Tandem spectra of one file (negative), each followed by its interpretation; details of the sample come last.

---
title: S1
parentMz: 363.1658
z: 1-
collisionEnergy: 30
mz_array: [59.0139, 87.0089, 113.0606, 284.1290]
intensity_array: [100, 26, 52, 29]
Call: Composition C16H27O9-; not identified further. Another ion of the same compound would help confirm this. Retention time: 494 s.
Annotated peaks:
  113.0606: C6H9O2-
  87.0089: C3H3O3-
  59.0139: C2H3O2-

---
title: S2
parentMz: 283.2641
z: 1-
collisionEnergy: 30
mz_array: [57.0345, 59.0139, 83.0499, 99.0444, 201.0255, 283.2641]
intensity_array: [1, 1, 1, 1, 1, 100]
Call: Composition C18H35O2-; not identified further. May be an in-source fragment. Retention time: 498 s.
Annotated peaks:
  283.2641: C18H35O2- (precursor)
  99.0444: C5H7O2-
  83.0499: C5H7O-
  59.0139: C2H3O2-
  57.0345: C3H5O-

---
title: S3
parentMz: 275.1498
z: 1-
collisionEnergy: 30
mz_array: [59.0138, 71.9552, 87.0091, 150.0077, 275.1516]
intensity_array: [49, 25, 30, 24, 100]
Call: Composition C13H23O6-; not identified further. Retention time: 497 s.
Annotated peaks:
  275.1516: C13H23O6- (precursor)
  87.0091: C3H3O3-
  59.0138: C2H3O2-

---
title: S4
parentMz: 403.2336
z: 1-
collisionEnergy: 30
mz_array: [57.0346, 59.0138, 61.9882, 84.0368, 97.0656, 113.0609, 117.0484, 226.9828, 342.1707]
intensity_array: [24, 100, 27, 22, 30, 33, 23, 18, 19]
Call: Composition C20H35O8-; not identified further. Retention time: 494 s.
Annotated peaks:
  113.0609: C6H9O2-
  97.0656: C6H9O-
  59.0138: C2H3O2-
  57.0346: C3H5O-

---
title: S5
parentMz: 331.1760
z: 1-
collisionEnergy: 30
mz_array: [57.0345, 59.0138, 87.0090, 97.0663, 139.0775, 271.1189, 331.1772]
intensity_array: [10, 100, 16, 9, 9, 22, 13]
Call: Composition C16H27O7-; not identified further. Retention time: 497 s.
Annotated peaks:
  331.1772: C16H27O7- (precursor)
  271.1189: C13H19O6- (loss of C3H8O)
  97.0663: C6H9O-
  87.0090: C3H3O3-
  59.0138: C2H3O2-
  57.0345: C3H5O-

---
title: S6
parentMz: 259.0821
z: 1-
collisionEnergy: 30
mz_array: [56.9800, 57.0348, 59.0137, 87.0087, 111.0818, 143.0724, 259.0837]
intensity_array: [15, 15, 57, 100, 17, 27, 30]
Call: Composition C11H15O7-; not identified further. Retention time: 497 s.
Annotated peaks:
  259.0837: C11H15O7- (precursor)
  111.0818: C7H11O-
  87.0087: C3H3O3-
  59.0137: C2H3O2-
  57.0348: C3H5O-

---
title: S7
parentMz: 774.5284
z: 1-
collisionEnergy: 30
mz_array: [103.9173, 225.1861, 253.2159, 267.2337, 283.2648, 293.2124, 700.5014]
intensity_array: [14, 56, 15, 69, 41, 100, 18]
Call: C41H77NO10P-; most likely C39H74NO8P as [M+CH3COO]-. No structure assigned. Retention time: 495 s.
Annotated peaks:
  293.2124: C18H29O3-
  283.2648: C18H35O2-
  267.2337: C17H31O2-
  225.1861: C14H25O2-

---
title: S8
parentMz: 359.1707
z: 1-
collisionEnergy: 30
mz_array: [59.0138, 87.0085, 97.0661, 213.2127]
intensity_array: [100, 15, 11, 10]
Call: Composition C17H27O8-; not identified further. Retention time: 496 s.
Annotated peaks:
  97.0661: C6H9O-
  87.0085: C3H3O3-
  59.0138: C2H3O2-

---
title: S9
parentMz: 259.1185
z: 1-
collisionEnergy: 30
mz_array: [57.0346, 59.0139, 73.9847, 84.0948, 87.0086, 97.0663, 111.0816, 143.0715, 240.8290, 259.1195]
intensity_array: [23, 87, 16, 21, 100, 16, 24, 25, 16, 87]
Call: Composition C12H19O6-; not identified further. Retention time: 498 s.
Annotated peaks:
  259.1195: C12H19O6- (precursor)
  143.0715: C7H11O3-
  111.0816: C7H11O-
  97.0663: C6H9O-
  87.0086: C3H3O3-
  59.0139: C2H3O2-
  57.0346: C3H5O-

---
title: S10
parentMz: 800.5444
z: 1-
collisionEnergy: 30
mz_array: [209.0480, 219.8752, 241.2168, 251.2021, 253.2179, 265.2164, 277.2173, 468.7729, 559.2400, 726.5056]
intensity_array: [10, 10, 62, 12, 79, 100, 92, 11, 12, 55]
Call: Level 3: PC 33:3 | C41H76NO8P | [M+CH3COO]-. Retention time: 494 s.
Annotated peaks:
  277.2173: C18H29O2-
  265.2164: C17H29O2-
  253.2179: C16H29O2-
  251.2021: C16H27O2-
  241.2168: C15H29O2-
  209.0480: C13H7NO2-•

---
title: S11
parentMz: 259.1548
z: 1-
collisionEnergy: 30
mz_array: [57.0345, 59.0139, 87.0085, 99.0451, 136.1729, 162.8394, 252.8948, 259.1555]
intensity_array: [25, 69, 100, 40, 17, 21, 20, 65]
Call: Composition C13H23O5-; not identified further. Retention time: 494 s.
Annotated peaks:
  259.1555: C13H23O5- (precursor)
  99.0451: C5H7O2-
  87.0085: C3H3O3-
  59.0139: C2H3O2-
  57.0345: C3H5O-

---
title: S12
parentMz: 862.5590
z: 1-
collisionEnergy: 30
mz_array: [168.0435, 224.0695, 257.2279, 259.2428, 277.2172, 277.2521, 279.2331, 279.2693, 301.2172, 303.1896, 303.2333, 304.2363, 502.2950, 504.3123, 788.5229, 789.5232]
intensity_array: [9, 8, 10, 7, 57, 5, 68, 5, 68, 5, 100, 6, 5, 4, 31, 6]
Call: [M+CH3COO]- of PC 38:7, C46H78NO8P (rule-based lipid annotation). Retention time: 495 s.
Annotated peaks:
  788.5229: C45H75NO8P- (loss of C3H6O2)
  502.2950: C25H45NO7P-
  303.2333: C20H31O2-
  301.2172: C20H29O2-
  279.2693: C19H35O-
  279.2331: C18H31O2-
  277.2172: C18H29O2-
  259.2428: C19H31-
  257.2279: C19H29-
  224.0695: C7H15NO5P-
  168.0435: C4H11NO4P-

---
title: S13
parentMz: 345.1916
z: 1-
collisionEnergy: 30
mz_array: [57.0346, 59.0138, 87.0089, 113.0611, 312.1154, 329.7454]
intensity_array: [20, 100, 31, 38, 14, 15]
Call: Composition C17H29O7-; not identified further. Retention time: 497 s.
Annotated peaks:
  113.0611: C6H9O2-
  87.0089: C3H3O3-
  59.0138: C2H3O2-
  57.0346: C3H5O-

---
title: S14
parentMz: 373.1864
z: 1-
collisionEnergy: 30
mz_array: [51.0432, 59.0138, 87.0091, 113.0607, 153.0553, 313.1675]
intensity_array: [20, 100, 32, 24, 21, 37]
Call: Composition C18H29O8-; not identified further. Retention time: 498 s.
Annotated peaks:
  153.0553: C8H9O3-
  113.0607: C6H9O2-
  87.0091: C3H3O3-
  59.0138: C2H3O2-

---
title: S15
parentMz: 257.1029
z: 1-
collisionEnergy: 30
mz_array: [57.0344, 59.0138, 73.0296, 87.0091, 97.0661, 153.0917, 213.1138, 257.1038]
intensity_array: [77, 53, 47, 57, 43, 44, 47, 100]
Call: Composition C12H17O6-; not identified further. Retention time: 498 s.
Annotated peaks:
  257.1038: C12H17O6- (precursor)
  213.1138: C11H17O4- (loss of CO2)
  153.0917: C9H13O2-
  97.0661: C6H9O-
  87.0091: C3H3O3-
  73.0296: C3H5O2-
  59.0138: C2H3O2-
  57.0344: C3H5O-

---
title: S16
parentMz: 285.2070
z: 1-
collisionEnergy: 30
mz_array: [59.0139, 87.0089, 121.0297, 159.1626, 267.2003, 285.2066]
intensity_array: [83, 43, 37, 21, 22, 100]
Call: Composition C16H29O4-; not identified further. Retention time: 497 s.
Annotated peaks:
  285.2066: C16H29O4- (precursor)
  121.0297: C7H5O2-
  87.0089: C3H3O3-
  59.0139: C2H3O2-

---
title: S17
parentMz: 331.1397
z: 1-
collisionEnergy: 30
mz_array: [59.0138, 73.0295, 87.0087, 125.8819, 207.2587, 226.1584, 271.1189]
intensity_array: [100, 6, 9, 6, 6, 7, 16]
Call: Composition C15H23O8-; not identified further. Retention time: 495 s.
Annotated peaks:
  271.1189: C13H19O6- (loss of C2H4O2)
  87.0087: C3H3O3-
  73.0295: C3H5O2-
  59.0138: C2H3O2-

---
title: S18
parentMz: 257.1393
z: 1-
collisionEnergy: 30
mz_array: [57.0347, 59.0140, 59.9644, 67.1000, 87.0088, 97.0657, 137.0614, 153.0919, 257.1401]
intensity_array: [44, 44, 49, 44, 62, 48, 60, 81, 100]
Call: Composition C13H21O5-; not identified further. Retention time: 495 s.
Annotated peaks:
  257.1401: C13H21O5- (precursor)
  153.0919: C9H13O2-
  137.0614: C8H9O2-
  97.0657: C6H9O-
  87.0088: C3H3O3-
  59.0140: C2H3O2-
  57.0347: C3H5O-

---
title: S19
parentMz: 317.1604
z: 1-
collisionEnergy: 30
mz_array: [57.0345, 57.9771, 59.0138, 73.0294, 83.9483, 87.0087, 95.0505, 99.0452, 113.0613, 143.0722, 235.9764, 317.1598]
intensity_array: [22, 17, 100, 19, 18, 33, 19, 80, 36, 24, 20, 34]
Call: Composition C15H25O7-; not identified further. Retention time: 498 s.
Annotated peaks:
  317.1598: C15H25O7- (precursor)
  143.0722: C7H11O3-
  113.0613: C6H9O2-
  99.0452: C5H7O2-
  95.0505: C6H7O-
  87.0087: C3H3O3-
  73.0294: C3H5O2-
  59.0138: C2H3O2-
  57.0345: C3H5O-

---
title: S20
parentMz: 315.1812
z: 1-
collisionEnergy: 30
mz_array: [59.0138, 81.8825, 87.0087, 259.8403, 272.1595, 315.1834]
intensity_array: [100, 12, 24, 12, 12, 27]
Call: Composition C16H27O6-; not identified further. Retention time: 495 s.
Annotated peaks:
  315.1834: C16H27O6- (precursor)
  87.0087: C3H3O3-
  59.0138: C2H3O2-

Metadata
Species: Caenorhabditis elegans
Acquired on: Thermo Orbitrap ID-X Tribrid
Study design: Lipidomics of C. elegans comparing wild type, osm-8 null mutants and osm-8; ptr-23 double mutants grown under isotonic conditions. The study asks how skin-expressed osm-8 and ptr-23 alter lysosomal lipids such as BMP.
Sample metadata: material: whole worms (day 1 adults); method: negative mode lipidomics, C18; genotype: osm-8(dr170) mutant; time: day 1 adult; medium: NGM plates with OP50, 51 mM NaCl
Dataset: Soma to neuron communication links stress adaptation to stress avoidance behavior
